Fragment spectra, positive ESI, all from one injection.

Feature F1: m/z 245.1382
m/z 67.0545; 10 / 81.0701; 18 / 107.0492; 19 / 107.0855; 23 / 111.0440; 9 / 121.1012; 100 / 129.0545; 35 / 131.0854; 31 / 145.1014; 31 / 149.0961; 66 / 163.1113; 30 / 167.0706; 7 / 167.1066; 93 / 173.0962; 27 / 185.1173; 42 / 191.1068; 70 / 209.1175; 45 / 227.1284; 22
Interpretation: Likely formula C12H20O5 ([M+H]+, ion C12H21O5+). Estimated probability 0.91. Eluted at 3.4 min.
Assigned peaks: m/z 227.1284 C12H19O4+ (H2O lost); m/z 209.1175 C12H17O3+ (2 H2O lost); m/z 191.1068 C12H15O2+ (3 H2O lost); m/z 185.1173 C10H17O3+ (C2H4O2 lost); m/z 173.0962 C12H13O+ (H8O4 lost); m/z 167.1066 C10H15O2+ (C2H6O3 lost); m/z 167.0706 C9H11O3+ (C3H10O2 lost); m/z 163.1113 C11H15O+ (CH6O4 lost); m/z 149.0961 C10H13O+ (C2H8O4 lost); m/z 145.1014 C11H13+; m/z 131.0854 C10H11+; m/z 129.0545 C6H9O3+; m/z 121.1012 C9H13+; m/z 111.0440 C6H7O2+; m/z 107.0855 C8H11+; m/z 107.0492 C7H7O+; m/z 81.0701 C6H9+; m/z 67.0545 C5H7+
Candidates for C12H20O5 [M+H]+, with the chance of each: 6-[5-(carboxymethyl)oxolan-2-yl]hexanoic acid, O=C(O)CCCCCC1CCC(CC(=O)O)O1 (0.11); not listed (0.89)

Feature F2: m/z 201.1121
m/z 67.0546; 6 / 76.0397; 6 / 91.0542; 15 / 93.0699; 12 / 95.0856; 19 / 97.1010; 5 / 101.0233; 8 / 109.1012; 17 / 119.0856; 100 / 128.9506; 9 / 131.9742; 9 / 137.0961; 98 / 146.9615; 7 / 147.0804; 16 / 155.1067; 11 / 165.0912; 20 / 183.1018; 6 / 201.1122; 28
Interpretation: Composition C10H17O4+; not identified further. Estimated probability 1.00. Eluted at 3.5 min.
Assigned peaks: m/z 201.1122 C10H17O4+ (precursor); m/z 183.1018 C10H15O3+ (H2O lost); m/z 165.0912 C10H13O2+ (2 H2O lost); m/z 155.1067 C9H15O2+ (CH2O2 lost); m/z 147.0804 C10H11O+ (3 H2O lost); m/z 137.0961 C9H13O+ (CH2O2 + H2O lost); m/z 119.0856 C9H11+ (CH6O4 lost); m/z 109.1012 C8H13+ (C2H4O4 lost); m/z 101.0233 C4H5O3+; m/z 97.1010 C7H13+; m/z 95.0856 C7H11+; m/z 93.0699 C7H9+; m/z 91.0542 C7H7+; m/z 67.0546 C5H7+

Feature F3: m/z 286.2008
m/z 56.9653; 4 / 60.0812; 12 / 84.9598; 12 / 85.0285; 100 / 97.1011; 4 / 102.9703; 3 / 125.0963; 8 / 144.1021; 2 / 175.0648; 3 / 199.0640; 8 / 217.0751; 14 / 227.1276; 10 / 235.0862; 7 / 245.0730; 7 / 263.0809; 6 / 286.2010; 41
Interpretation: Level 3: CAR 8:1 | C15H27NO4 | [M+H]+. Eluted at 3.5 min.
Assigned peaks: m/z 286.2010 C15H28NO4+ (precursor); m/z 227.1276 C12H19O4+ (C3H9N lost); m/z 125.0963 C8H13O+; m/z 85.0285 C4H5O2+; m/z 60.0812 C3H10N+

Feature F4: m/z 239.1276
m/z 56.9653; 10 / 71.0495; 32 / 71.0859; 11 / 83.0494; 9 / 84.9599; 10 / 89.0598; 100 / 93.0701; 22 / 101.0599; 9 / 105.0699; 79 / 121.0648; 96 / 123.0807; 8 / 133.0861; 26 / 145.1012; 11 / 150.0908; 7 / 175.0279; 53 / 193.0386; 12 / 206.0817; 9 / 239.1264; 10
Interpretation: Likely formula C13H18O4 ([M+H]+, ion C13H19O4+). Estimated probability 0.95. Eluted at 3.5 min.
Assigned peaks: m/z 239.1264 C13H19O4+ (precursor); m/z 145.1012 C11H13+ (C2H6O4 lost); m/z 133.0861 C6H13O3+; m/z 123.0807 C8H11O+; m/z 121.0648 C8H9O+; m/z 105.0699 C8H9+; m/z 101.0599 C5H9O2+; m/z 93.0701 C7H9+; m/z 89.0598 C4H9O2+; m/z 83.0494 C5H7O+; m/z 71.0859 C5H11+; m/z 71.0495 C4H7O+
Candidates for C13H18O4 [M+H]+, with the chance of each: Cc1ccc(C2OCC(CO)(CO)CO2)cc1 (0.21); [2-benzyl-5-(hydroxymethyl)-1,3-dioxan-5-yl]methanol, OCC1(CO)COC(Cc2ccccc2)OC1 (0.03); not listed (0.76)

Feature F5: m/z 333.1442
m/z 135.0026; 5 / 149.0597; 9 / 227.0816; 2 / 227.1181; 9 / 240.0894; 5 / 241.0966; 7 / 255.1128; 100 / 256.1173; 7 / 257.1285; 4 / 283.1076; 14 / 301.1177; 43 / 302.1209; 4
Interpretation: Likely formula C17H20N2O5 ([M+H]+, ion C17H21N2O5+). Estimated probability 0.92. Eluted at 3.5 min.
Assigned peaks: m/z 301.1177 C16H17N2O4+ (CH4O lost); m/z 283.1076 C16H15N2O3+ (CH6O2 lost); m/z 255.1128 C15H15N2O2+ (C2H6O3 lost); m/z 241.0966 C14H13N2O2+ (C3H8O3 lost); m/z 227.1181 C14H15N2O+; m/z 149.0597 C9H9O2+

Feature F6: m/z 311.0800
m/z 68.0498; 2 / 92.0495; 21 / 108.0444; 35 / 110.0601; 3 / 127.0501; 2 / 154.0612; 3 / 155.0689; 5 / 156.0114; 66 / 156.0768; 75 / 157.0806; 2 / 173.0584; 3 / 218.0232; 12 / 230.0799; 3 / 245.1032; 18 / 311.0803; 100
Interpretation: [M+H]+, C12H14N4O4S, COc1cc(NS(=O)(=O)c2ccc(N)cc2)nc(OC)n1, Sulfadimethoxine [level 2] Ambiguous: Sulfadoxine (COc1ncnc(NS(=O)(=O)c2ccc(N)cc2)c1OC) fits too. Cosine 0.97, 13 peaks. Eluted at 3.6 min.
Assigned peaks: m/z 311.0803 C12H15N4O4S+ (precursor); m/z 245.1032 C12H13N4O2+ (H2O2S lost); m/z 218.0232 C6H8N3O4S+ (C6H7N lost); m/z 156.0768 C6H10N3O2+; m/z 156.0114 C6H6NO2S+; m/z 154.0612 C6H8N3O2+; m/z 127.0501 C5H7N2O2+; m/z 110.0601 C6H8NO+; m/z 108.0444 C6H6NO+; m/z 92.0495 C6H6N+

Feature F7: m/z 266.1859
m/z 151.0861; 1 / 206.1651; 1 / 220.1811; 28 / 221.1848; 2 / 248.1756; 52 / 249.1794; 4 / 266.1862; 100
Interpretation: Likely formula C14H23N3O2 ([M+H]+, ion C14H24N3O2+). Estimated probability 0.87. Eluted at 3.6 min.
Assigned peaks: m/z 266.1862 C14H24N3O2+ (precursor); m/z 248.1756 C14H22N3O+ (H2O lost); m/z 220.1811 C13H22N3+ (CH2O2 lost)

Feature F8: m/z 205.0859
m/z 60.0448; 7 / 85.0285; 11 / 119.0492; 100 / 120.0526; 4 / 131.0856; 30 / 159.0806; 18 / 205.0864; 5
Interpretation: Composition C12H13O3+; not identified further. Estimated probability 1.00. Eluted at 3.7 min.
Assigned peaks: m/z 205.0864 C12H13O3+ (precursor); m/z 159.0806 C11H11O+ (CH2O2 lost); m/z 131.0856 C10H11+ (C2H2O3 lost); m/z 119.0492 C8H7O+ (C4H6O2 lost); m/z 85.0285 C4H5O2+

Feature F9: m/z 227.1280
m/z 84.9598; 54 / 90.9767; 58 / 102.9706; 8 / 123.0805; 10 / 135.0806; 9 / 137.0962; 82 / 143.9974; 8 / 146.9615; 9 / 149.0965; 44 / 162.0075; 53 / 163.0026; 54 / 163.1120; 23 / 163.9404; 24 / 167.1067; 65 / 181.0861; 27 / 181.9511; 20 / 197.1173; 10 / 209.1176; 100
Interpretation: Composition C12H19O4+; not identified further. Estimated probability 0.97. Eluted at 3.8 min.
Assigned peaks: m/z 209.1176 C12H17O3+ (H2O lost); m/z 197.1173 C11H17O3+ (CH2O lost); m/z 181.0861 C10H13O3+ (C2H6O lost); m/z 167.1067 C10H15O2+ (C2H4O2 lost); m/z 163.1120 C11H15O+ (CH2O2 + H2O lost); m/z 149.0965 C10H13O+ (C2H6O3 lost); m/z 137.0962 C9H13O+ (C3H6O3 lost); m/z 135.0806 C9H11O+ (C3H8O3 lost); m/z 123.0805 C8H11O+

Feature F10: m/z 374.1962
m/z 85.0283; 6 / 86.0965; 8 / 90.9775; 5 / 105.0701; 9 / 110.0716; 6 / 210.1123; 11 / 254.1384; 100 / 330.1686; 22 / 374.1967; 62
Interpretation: Best ion formula, uncertain: C21H28NO5+. Estimated probability 0.84. Eluted at 3.8 min.
Assigned peaks: m/z 374.1967 C21H28NO5+ (precursor); m/z 330.1686 C19H24NO4+ (C2H4O lost); m/z 254.1384 C13H20NO4+; m/z 210.1123 C11H16NO3+; m/z 105.0701 C8H9+; m/z 86.0965 C5H12N+; m/z 85.0283 C4H5O2+

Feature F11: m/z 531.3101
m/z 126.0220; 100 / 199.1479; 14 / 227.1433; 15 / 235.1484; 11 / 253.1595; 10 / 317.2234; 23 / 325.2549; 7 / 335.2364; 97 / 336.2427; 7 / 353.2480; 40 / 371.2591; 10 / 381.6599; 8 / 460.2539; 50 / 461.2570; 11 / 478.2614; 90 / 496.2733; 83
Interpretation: Likely formula C26H43NO7S ([M+NH4]+, ion C26H47N2O7S+). Estimated probability 0.96. Eluted at 3.8 min.
Assigned peaks: m/z 496.2733 C26H42NO6S+ (H2O + NH3 lost); m/z 478.2614 C26H40NO5S+ (2 H2O + NH3 lost); m/z 460.2539 C26H38NO4S+ (H9NO3 lost); m/z 371.2591 C24H35O3+; m/z 325.2549 C20H37OS+; m/z 317.2234 C19H29N2O2+; m/z 253.1595 C18H21O+; m/z 227.1433 C16H19O+; m/z 199.1479 C15H19+; m/z 126.0220 C2H8NO3S+
Candidates for C26H43NO7S [M+NH4]+, with the chance of each: CC(CCC(=O)NCCS(=O)(=O)O)C1CCC2C3C(=O)C(O)C4CC(O)CCC4(C)C3CCC12C (in silico) (0.14); 7-oxo-taurodeoxycholate, CC(CCC(=O)NCCS(=O)(=O)O)C1CCC2C3C(=O)CC4CC(O)CCC4(C)C3CC(O)C12C (0.14); not listed (0.72)

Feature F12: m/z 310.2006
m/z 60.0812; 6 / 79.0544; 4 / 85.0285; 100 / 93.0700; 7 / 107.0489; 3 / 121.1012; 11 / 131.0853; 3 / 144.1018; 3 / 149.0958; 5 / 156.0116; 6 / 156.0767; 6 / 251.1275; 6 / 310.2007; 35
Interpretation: Level 3: CAR 10:3 | C17H27NO4 | [M+H]+. Eluted at 3.9 min.
Assigned peaks: m/z 310.2007 C17H28NO4+ (precursor); m/z 251.1275 C14H19O4+ (C3H9N lost); m/z 149.0958 C10H13O+; m/z 121.1012 C9H13+; m/z 93.0700 C7H9+; m/z 85.0285 C4H5O2+; m/z 60.0812 C3H10N+

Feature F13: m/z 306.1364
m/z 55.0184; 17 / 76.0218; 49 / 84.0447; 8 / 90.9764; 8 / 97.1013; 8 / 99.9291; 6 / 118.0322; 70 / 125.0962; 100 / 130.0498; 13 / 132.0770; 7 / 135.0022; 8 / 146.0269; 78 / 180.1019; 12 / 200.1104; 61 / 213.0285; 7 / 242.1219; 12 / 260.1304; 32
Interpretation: Likely formula C13H23NO5S ([M+H]+, ion C13H24NO5S+). Estimated probability 0.94. Eluted at 3.9 min.
Assigned peaks: m/z 260.1304 C12H22NO3S+ (CH2O2 lost); m/z 242.1219 C12H20NO2S+ (CH2O2 + H2O lost); m/z 200.1104 C10H18NOS+; m/z 180.1019 C10H14NO2+; m/z 146.0269 C5H8NO2S+; m/z 130.0498 C5H8NO3+; m/z 125.0962 C8H13O+; m/z 118.0322 C4H8NOS+; m/z 97.1013 C7H13+; m/z 84.0447 C4H6NO+; m/z 76.0218 C2H6NS+; m/z 55.0184 C3H3O+

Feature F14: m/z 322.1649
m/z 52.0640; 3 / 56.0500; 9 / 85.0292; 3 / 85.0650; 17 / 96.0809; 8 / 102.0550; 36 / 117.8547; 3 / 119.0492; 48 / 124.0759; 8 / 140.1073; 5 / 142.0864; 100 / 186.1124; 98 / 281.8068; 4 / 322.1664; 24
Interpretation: Composition C17H24NO5+; not identified further. Estimated probability 0.98. Eluted at 3.9 min.
Assigned peaks: m/z 322.1664 C17H24NO5+ (precursor); m/z 186.1124 C9H16NO3+; m/z 142.0864 C7H12NO2+; m/z 140.1073 C8H14NO+; m/z 124.0759 C7H10NO+; m/z 119.0492 C8H7O+; m/z 102.0550 C4H8NO2+; m/z 96.0809 C6H10N+; m/z 85.0650 C5H9O+; m/z 56.0500 C3H6N+

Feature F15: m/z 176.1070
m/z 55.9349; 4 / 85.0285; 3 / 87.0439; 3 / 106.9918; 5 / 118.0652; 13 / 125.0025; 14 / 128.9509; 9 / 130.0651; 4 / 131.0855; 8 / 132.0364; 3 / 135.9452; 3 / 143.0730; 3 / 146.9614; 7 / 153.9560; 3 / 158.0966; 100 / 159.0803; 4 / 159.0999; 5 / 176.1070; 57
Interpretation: Composition C11H14NO+; not identified further. Estimated probability 0.98. Eluted at 4.0 min.
Assigned peaks: m/z 176.1070 C11H14NO+ (precursor); m/z 158.0966 C11H12N+ (H2O lost); m/z 131.0855 C10H11+ (CH3NO lost); m/z 118.0652 C8H8N+ (C3H6O lost)

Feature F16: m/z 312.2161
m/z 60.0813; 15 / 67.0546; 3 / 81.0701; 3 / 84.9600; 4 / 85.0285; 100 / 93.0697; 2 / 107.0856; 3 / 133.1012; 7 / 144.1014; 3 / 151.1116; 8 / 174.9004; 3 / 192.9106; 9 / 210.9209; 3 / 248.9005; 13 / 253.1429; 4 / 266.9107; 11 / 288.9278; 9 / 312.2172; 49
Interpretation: [M+H]+ of CAR 10:2, C17H29NO4 (rule-based lipid annotation). Eluted at 4.0 min.
Assigned peaks: m/z 312.2172 C17H30NO4+ (precursor); m/z 151.1116 C10H15O+; m/z 133.1012 C10H13+; m/z 85.0285 C4H5O2+; m/z 60.0813 C3H10N+

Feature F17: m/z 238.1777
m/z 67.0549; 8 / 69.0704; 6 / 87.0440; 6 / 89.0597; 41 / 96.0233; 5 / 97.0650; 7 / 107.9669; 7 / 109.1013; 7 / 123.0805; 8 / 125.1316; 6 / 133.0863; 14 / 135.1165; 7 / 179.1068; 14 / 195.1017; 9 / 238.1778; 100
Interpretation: Composition C12H25NNaO2+; not identified further. Another ion of the same compound would help confirm this. Estimated probability 0.98. Eluted at 4.0 min.
Assigned peaks: m/z 238.1778 C12H25NNaO2+ (precursor); m/z 135.1165 C10H15+; m/z 125.1316 C9H17+; m/z 123.0805 C8H11O+; m/z 109.1013 C8H13+; m/z 97.0650 C6H9O+; m/z 87.0440 C4H7O2+; m/z 69.0704 C5H9+; m/z 67.0549 C5H7+

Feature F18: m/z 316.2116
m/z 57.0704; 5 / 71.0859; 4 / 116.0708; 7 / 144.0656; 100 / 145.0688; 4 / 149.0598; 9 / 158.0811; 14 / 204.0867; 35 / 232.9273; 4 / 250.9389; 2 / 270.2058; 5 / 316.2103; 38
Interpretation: Likely formula C16H29NO5 ([M+H]+, ion C16H30NO5+). Estimated probability 0.99. Eluted at 4.0 min.
Assigned peaks: m/z 316.2103 C16H30NO5+ (precursor); m/z 270.2058 C15H28NO3+ (CH2O2 lost); m/z 204.0867 C8H14NO5+; m/z 158.0811 C7H12NO3+; m/z 149.0598 C9H9O2+; m/z 144.0656 C6H10NO3+; m/z 116.0708 C5H10NO2+; m/z 57.0704 C4H9+

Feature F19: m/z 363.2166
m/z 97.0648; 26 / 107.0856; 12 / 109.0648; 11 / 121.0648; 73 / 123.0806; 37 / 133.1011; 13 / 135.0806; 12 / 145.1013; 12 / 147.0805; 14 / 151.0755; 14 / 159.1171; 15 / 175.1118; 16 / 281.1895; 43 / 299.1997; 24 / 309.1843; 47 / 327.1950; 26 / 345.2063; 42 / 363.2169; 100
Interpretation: Likely formula C21H30O5 ([M+H]+, ion C21H31O5+). Estimated probability 0.99. Eluted at 4.1 min.
Assigned peaks: m/z 363.2169 C21H31O5+ (precursor); m/z 345.2063 C21H29O4+ (H2O lost); m/z 327.1950 C21H27O3+ (2 H2O lost); m/z 309.1843 C21H25O2+ (3 H2O lost); m/z 299.1997 C20H27O2+ (CH2O2 + H2O lost); m/z 281.1895 C20H25O+ (CH6O4 lost); m/z 175.1118 C12H15O+; m/z 159.1171 C12H15+; m/z 151.0755 C9H11O2+; m/z 147.0805 C10H11O+; m/z 145.1013 C11H13+; m/z 135.0806 C9H11O+; m/z 133.1011 C10H13+; m/z 123.0806 C8H11O+; m/z 121.0648 C8H9O+; m/z 109.0648 C7H9O+; m/z 107.0856 C8H11+; m/z 97.0648 C6H9O+
Candidates for C21H30O5 [M+H]+, with the chance of each: Hydrocortisone, CC12CCC(=O)C=C1CCC1C2C(O)CC2(C)C1CCC2(O)C(=O)CO (0.13); 6-Hydroxycorticosterone, CC12CCC(=O)C=C1C(O)CC1C2C(O)CC2(C)C(C(=O)CO)CCC12 (0.07); CC12CCC(=O)C=C1CCC1C2C(O)CC2(C=O)C(C(O)CO)CCC12 (0.06); CC12CCC(=O)C=C1CCC1C2C(O)CC2(C)C(C(=O)C(O)O)CCC12 (0.05); not listed (0.69)

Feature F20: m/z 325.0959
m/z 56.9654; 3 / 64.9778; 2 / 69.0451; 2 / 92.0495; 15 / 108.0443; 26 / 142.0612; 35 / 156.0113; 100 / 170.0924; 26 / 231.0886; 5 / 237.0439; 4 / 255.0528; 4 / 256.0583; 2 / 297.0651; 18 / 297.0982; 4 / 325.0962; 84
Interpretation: Likely formula C13H16N4O4S ([M+H]+, ion C13H17N4O4S+). Estimated probability 0.99. Eluted at 4.1 min.
Assigned peaks: m/z 325.0962 C13H17N4O4S+ (precursor); m/z 297.0651 C11H13N4O4S+ (C2H4 lost); m/z 231.0886 C11H11N4O2+ (C2H6O2S lost); m/z 170.0924 C7H12N3O2+; m/z 156.0113 C6H6NO2S+; m/z 142.0612 C5H8N3O2+; m/z 108.0443 C6H6NO+; m/z 92.0495 C6H6N+
Candidates for C13H16N4O4S [M+H]+, with the chance of each: CCOc1nc(NS(=O)(=O)c2ccc(N)cc2)cc(OC)n1 (in silico) (0.09); CCOc1cc(NS(=O)(=O)c2ccc(N)cc2)nc(OC)n1 (in silico) (0.05); CCOc1cc(OC)nc(NS(=O)(=O)c2ccc(N)cc2)n1 (in silico) (0.03); not listed (0.83)

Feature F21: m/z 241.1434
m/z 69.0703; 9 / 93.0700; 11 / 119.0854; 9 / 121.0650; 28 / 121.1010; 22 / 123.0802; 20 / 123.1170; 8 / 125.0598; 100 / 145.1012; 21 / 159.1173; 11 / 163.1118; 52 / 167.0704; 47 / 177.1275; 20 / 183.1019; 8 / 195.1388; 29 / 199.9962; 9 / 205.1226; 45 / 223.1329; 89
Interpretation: Likely formula C13H20O4 ([M+H]+, ion C13H21O4+). Estimated probability 0.92. Eluted at 4.1 min.
Assigned peaks: m/z 223.1329 C13H19O3+ (H2O lost); m/z 205.1226 C13H17O2+ (2 H2O lost); m/z 195.1388 C12H19O2+ (CH2O2 lost); m/z 183.1019 C10H15O3+ (C3H6O lost); m/z 177.1275 C12H17O+ (CH2O2 + H2O lost); m/z 167.0704 C9H11O3+ (C4H10O lost); m/z 163.1118 C11H15O+ (C2H6O3 lost); m/z 159.1173 C12H15+ (CH6O4 lost); m/z 145.1012 C11H13+ (C2H8O4 lost); m/z 125.0598 C7H9O2+; m/z 123.1170 C9H15+; m/z 123.0802 C8H11O+; m/z 121.1010 C9H13+; m/z 121.0650 C8H9O+; m/z 119.0854 C9H11+; m/z 93.0700 C7H9+; m/z 69.0703 C5H9+

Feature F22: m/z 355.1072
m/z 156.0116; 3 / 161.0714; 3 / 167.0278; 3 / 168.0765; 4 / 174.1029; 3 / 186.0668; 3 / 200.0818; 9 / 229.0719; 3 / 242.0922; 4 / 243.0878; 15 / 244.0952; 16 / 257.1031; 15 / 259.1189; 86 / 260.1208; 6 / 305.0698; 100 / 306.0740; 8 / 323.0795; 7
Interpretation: Likely formula C14H18N4O5S ([M+H]+, ion C14H19N4O5S+). Estimated probability 0.97. Eluted at 4.1 min.
Assigned peaks: m/z 323.0795 C13H15N4O4S+ (CH4O lost); m/z 305.0698 C13H13N4O3S+ (CH6O2 lost); m/z 259.1189 C13H15N4O2+ (CH4O3S lost); m/z 257.1031 C13H13N4O2+ (CH6O3S lost); m/z 244.0952 C12H12N4O2+•; m/z 243.0878 C12H11N4O2+; m/z 242.0922 C13H12N3O2+; m/z 200.0818 C11H10N3O+; m/z 168.0765 C7H10N3O2+

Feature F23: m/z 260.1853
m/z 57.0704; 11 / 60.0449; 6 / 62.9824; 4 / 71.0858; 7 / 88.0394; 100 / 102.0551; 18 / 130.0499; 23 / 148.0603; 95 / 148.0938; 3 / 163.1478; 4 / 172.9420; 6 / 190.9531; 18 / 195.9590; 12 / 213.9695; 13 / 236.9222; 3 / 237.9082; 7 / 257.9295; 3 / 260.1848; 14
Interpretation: Composition C13H26NO4+; not identified further. Estimated probability 1.00. Eluted at 4.1 min.
Assigned peaks: m/z 260.1848 C13H26NO4+ (precursor); m/z 148.0603 C5H10NO4+; m/z 130.0499 C5H8NO3+; m/z 102.0551 C4H8NO2+; m/z 88.0394 C3H6NO2+; m/z 71.0858 C5H11+; m/z 60.0449 C2H6NO+; m/z 57.0704 C4H9+

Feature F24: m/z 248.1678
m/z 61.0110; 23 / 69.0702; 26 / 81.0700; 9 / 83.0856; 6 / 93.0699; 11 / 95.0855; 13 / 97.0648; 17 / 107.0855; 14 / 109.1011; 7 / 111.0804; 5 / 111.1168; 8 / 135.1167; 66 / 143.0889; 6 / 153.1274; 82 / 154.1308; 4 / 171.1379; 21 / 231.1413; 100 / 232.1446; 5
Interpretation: Composition C12H26NO2S+; not identified further. Estimated probability 0.98. Eluted at 4.1 min.
Assigned peaks: m/z 231.1413 C12H23O2S+ (NH3 lost); m/z 171.1379 C10H19O2+ (C2H7NS lost); m/z 153.1274 C10H17O+ (C2H9NOS lost); m/z 143.0889 C8H15S+; m/z 135.1167 C10H15+; m/z 111.1168 C8H15+; m/z 111.0804 C7H11O+; m/z 109.1011 C8H13+; m/z 107.0855 C8H11+; m/z 97.0648 C6H9O+; m/z 95.0855 C7H11+; m/z 93.0699 C7H9+; m/z 83.0856 C6H11+; m/z 81.0700 C6H9+; m/z 69.0702 C5H9+; m/z 61.0110 C2H5S+

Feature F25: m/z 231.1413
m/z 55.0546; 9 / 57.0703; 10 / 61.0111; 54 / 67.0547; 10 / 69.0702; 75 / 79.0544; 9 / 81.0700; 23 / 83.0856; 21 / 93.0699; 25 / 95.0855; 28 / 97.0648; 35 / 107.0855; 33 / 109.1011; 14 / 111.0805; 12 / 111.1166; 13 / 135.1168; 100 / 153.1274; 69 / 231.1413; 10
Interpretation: Composition C12H23O2S+; not identified further. Estimated probability 0.99. Eluted at 4.1 min.
Assigned peaks: m/z 231.1413 C12H23O2S+ (precursor); m/z 153.1274 C10H17O+ (C2H6OS lost); m/z 135.1168 C10H15+ (C2H8O2S lost); m/z 111.1166 C8H15+; m/z 111.0805 C7H11O+; m/z 109.1011 C8H13+; m/z 107.0855 C8H11+; m/z 97.0648 C6H9O+; m/z 95.0855 C7H11+; m/z 93.0699 C7H9+; m/z 83.0856 C6H11+; m/z 81.0700 C6H9+; m/z 79.0544 C6H7+; m/z 69.0702 C5H9+; m/z 67.0547 C5H7+; m/z 61.0111 C2H5S+; m/z 57.0703 C4H9+; m/z 55.0546 C4H7+

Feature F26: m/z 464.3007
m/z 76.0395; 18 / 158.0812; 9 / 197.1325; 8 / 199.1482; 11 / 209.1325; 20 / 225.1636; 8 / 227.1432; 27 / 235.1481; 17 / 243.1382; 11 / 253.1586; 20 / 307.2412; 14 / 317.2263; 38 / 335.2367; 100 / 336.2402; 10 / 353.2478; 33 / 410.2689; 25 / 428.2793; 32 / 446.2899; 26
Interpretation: Level 3: related to the [M+H]+ ion of glycocholic acid, CC(CCC(=O)NCC(=O)O)C1CCC2C3C(O)CC4CC(O)CCC4(C)C3CC(O)C12C, with -H2 (-2.0157 Da). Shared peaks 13, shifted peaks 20. That gives C26H41NO6 ([M+H]+). The link is tentative. Eluted at 4.2 min.
Assigned peaks: m/z 446.2899 C26H40NO5+ (H2O lost); m/z 428.2793 C26H38NO4+ (2 H2O lost); m/z 410.2689 C26H36NO3+ (3 H2O lost); m/z 353.2478 C24H33O2+; m/z 335.2367 C24H31O+; m/z 317.2263 C24H29+; m/z 307.2412 C23H31+; m/z 253.1586 C18H21O+; m/z 235.1481 C18H19+; m/z 227.1432 C16H19O+; m/z 225.1636 C17H21+; m/z 209.1325 C16H17+; m/z 199.1482 C15H19+; m/z 197.1325 C15H17+; m/z 158.0812 C7H12NO3+; m/z 76.0395 C2H6NO2+

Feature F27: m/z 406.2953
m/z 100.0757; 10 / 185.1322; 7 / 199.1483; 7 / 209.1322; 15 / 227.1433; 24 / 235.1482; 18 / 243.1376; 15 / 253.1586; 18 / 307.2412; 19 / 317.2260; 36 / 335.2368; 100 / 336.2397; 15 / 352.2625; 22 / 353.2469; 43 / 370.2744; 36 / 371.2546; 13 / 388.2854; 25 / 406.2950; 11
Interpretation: Composition C24H40NO4+; not identified further. Estimated probability 0.99. Eluted at 4.2 min.
Assigned peaks: m/z 406.2950 C24H40NO4+ (precursor); m/z 388.2854 C24H38NO3+ (H2O lost); m/z 370.2744 C24H36NO2+ (2 H2O lost); m/z 353.2469 C24H33O2+ (2 H2O + NH3 lost); m/z 352.2625 C24H34NO+ (3 H2O lost); m/z 335.2368 C24H31O+ (H9NO3 lost); m/z 317.2260 C24H29+ (H11NO4 lost); m/z 307.2412 C23H31+ (CH9NO4 lost); m/z 209.1322 C16H17+; m/z 199.1483 C15H19+; m/z 185.1322 C14H17+; m/z 100.0757 C5H10NO+

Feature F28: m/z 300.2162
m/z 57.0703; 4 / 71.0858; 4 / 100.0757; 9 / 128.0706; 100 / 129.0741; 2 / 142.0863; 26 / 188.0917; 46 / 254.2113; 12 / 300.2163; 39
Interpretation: Likely formula C16H29NO4 ([M+H]+, ion C16H30NO4+). Estimated probability 0.99. Eluted at 4.2 min.
Assigned peaks: m/z 300.2163 C16H30NO4+ (precursor); m/z 254.2113 C15H28NO2+ (CH2O2 lost); m/z 188.0917 C8H14NO4+; m/z 142.0863 C7H12NO2+; m/z 128.0706 C6H10NO2+; m/z 100.0757 C5H10NO+; m/z 71.0858 C5H11+; m/z 57.0703 C4H9+
Candidates for C16H29NO4 [M+H]+, with the chance of each: 4-(2-ethylhexoxy)-4-oxo-2-pyrrolidin-1-ylbutanoic acid, CCCCC(CC)COC(=O)CC(C(=O)O)N1CCCC1 (0.22); CCCCC(CC)COC(=O)CCN1CCCC1C(=O)O (in silico) (0.08); not listed (0.70)

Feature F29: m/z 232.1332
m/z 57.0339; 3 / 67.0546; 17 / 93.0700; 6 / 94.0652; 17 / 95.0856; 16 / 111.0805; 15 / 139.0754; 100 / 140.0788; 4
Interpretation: Level 3: related to the [M+H]+ ion of Methfuroxam, Cc1oc(C)c(C(=O)Nc2ccccc2)c1C, with +H2 (+2.0157 Da). 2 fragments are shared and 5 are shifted. Ion C14H18NO2+, neutral C14H17NO2. Likely change: two more hydrogens (a reduced form). The formula is firmer than the structure. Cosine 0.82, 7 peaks. Eluted at 4.2 min.
Assigned peaks: m/z 139.0754 C8H11O2+ (C6H7N lost); m/z 111.0805 C7H11O+; m/z 95.0856 C7H11+; m/z 94.0652 C6H8N+; m/z 93.0700 C7H9+; m/z 67.0546 C5H7+; m/z 57.0339 C3H5O+
